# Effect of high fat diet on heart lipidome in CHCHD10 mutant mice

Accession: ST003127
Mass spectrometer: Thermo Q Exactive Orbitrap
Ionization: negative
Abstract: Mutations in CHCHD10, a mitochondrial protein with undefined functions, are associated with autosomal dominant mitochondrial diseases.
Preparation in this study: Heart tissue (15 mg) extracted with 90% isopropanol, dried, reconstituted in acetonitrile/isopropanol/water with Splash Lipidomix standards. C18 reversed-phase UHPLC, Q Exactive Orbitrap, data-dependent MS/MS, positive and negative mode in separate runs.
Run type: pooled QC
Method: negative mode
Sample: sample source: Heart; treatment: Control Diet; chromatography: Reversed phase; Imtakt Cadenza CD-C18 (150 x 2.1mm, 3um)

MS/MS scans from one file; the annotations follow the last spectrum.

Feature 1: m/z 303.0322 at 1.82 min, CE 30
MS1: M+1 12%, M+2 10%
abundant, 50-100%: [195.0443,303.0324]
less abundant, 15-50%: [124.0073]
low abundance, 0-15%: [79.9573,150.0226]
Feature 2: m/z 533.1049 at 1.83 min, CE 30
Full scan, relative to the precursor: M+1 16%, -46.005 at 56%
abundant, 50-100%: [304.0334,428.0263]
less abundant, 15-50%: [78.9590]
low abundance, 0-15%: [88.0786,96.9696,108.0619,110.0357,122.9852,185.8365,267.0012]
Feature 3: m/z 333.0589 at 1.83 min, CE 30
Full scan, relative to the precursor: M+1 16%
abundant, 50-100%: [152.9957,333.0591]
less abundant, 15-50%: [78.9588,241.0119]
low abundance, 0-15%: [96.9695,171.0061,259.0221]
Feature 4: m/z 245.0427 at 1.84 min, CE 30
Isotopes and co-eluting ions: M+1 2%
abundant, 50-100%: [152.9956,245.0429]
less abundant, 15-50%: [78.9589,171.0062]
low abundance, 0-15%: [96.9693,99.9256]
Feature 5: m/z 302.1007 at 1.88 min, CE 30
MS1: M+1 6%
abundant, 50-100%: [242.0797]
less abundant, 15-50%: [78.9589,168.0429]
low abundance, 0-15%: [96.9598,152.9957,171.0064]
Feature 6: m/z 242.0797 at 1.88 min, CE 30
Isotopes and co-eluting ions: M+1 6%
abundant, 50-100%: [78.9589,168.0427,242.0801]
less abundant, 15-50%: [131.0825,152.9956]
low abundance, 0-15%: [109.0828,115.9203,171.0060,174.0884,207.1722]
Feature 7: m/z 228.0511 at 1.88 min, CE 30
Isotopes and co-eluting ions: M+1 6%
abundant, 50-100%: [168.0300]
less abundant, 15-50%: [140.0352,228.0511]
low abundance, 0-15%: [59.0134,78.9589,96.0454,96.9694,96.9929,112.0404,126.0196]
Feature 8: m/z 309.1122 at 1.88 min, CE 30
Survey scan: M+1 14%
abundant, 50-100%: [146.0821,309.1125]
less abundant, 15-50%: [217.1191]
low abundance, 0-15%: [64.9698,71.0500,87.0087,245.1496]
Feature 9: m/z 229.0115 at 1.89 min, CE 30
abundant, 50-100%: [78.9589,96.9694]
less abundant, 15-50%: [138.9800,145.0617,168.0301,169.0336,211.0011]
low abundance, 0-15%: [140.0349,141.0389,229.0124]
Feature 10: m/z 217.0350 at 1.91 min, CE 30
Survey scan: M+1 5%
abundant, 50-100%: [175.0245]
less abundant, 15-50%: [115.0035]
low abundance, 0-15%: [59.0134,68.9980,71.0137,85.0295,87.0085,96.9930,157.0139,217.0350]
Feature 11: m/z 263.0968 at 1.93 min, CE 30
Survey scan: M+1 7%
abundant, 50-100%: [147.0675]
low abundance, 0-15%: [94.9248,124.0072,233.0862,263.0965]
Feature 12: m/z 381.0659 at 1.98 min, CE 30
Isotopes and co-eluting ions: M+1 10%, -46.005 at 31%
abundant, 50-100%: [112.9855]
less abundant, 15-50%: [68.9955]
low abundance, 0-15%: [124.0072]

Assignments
1 (303.0322): Ion C7H15N2O7S2-, likely [M-H]- of C7H16N2O7S2; structure open. Class: Carboxylic acids and derivatives.
Possible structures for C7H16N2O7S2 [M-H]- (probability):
- CC(NCCS(=O)(=O)O)C(=O)NCCS(=O)(=O)O (in silico): 0.14
- CN(CCS(=O)(=O)O)CC(=O)NCCS(=O)(=O)O (in silico): 0.03
- other: 0.83
2 (533.1049): Main product ions: 428.0263 C11H16N3O11P2-, 304.0334 C9H11N3O7P-, 110.0357 C4H4N3O-, 78.9590 O3P-. Ion formula C15H27N4O13P2-; adduct and structure open. Class: Pyrimidine nucleotides.
3 (333.0589): Peaks explained: 241.0119 C6H10O8P-, 171.0061 C3H8O6P-, 152.9957 C3H6O5P-, 78.9588 O3P-. Ion C9H18O11P-, likely [M-H]- of C9H19O11P; structure open. Class: Glycerophospholipids.
Possible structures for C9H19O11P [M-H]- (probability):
- Glycerylphosphoinositol, O=P(O)(OCC(O)CO)OC1C(O)C(O)C(O)C(O)C1O: 0.49
- O=P(O)(OCC(O)CO)OC1OC(CO)C(O)C(O)C1O: 0.07
- O=P(O)(OC(CO)CO)OC1C(O)C(O)C(O)C(O)C1O (in silico): 0.03
- other: 0.41
4 (245.0427): Main product ions: 171.0062 C3H8O6P-, 152.9956 C3H6O5P-, 78.9589 O3P-. Ion formula C6H14O8P-; adduct and structure open.
5 (302.1007): Main product ions: 242.0797 C7H17NO6P-, 168.0429 C4H11NO4P-. Ion formula C9H21NO8P-; adduct and structure open. Class: Organic phosphoric acids and derivatives.
Possible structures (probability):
- Glycero-3-phosphocholine, C[N+](C)(C)CCOP(=O)([O-])OCC(O)CO as [M+HCOO]-: 0.28
- CN(C)CCOP(=O)(O)OCC(O)CO as [M+CH3COO]-: 0.09
- beta-glycerylphosphocholine, C[N+](C)(C)CCOP(=O)([O-])OC(CO)CO as [M+HCOO]-: 0.05
- other: 0.58
6 (242.0797): Ion formula C7H17NO6P-; adduct and structure open.
7 (228.0511): Fragment formulas: 168.0300 C7H6NO4-, 140.0352 C6H6NO3-. Ion formula C9H10NO6-; adduct and structure open.
8 (309.1122): Ion C11H21N2O6S-, likely [M-H]- of C11H22N2O6S; structure open. Class: Carboxylic acids and derivatives.
Possible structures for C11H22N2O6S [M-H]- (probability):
- CC(C)(CO)C(O)C(=O)NCCC(=O)NCCS(=O)O (in silico): 0.23
- other: 0.77
9 (229.0115): Ion C5H10O8P-, likely [M-H]- of C5H11O8P; structure open.
Possible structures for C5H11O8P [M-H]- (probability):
- Ribulose 5-phosphate, O=C(CO)C(O)C(O)COP(=O)(O)O: 0.26
- ribose 1-phosphate, O=P(O)(O)OC1OC(CO)C(O)C1O: 0.08
- Ribose 5-phosphate, O=P(O)(O)OCC1OC(O)C(O)C1O: 0.07
- other: 0.59
10 (217.0350): Ion C8H9O7-, likely [M-H]- of C8H10O7; structure open. Class: Dihydrofurans.
Possible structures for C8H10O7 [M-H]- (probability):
- CC(=O)OC1=C(O)C(C(O)CO)OC1=O: 0.25
- CC(=O)OC1=C(O)C(=O)OC1C(O)CO: 0.25
- CC(=O)OCC(O)C1OC(=O)C(O)=C1O: 0.06
- other: 0.44
11 (263.0968): Assigned ions: 233.0862 C11H13N4S-, 147.0675 C7H7N4-. Ion C12H15N4OS-, likely [M-H]- of C12H16N4OS; structure open.
12 (381.0659): Ion formula C12H12F3N4O7-; adduct and structure open. Another ion of the same compound would help confirm this.
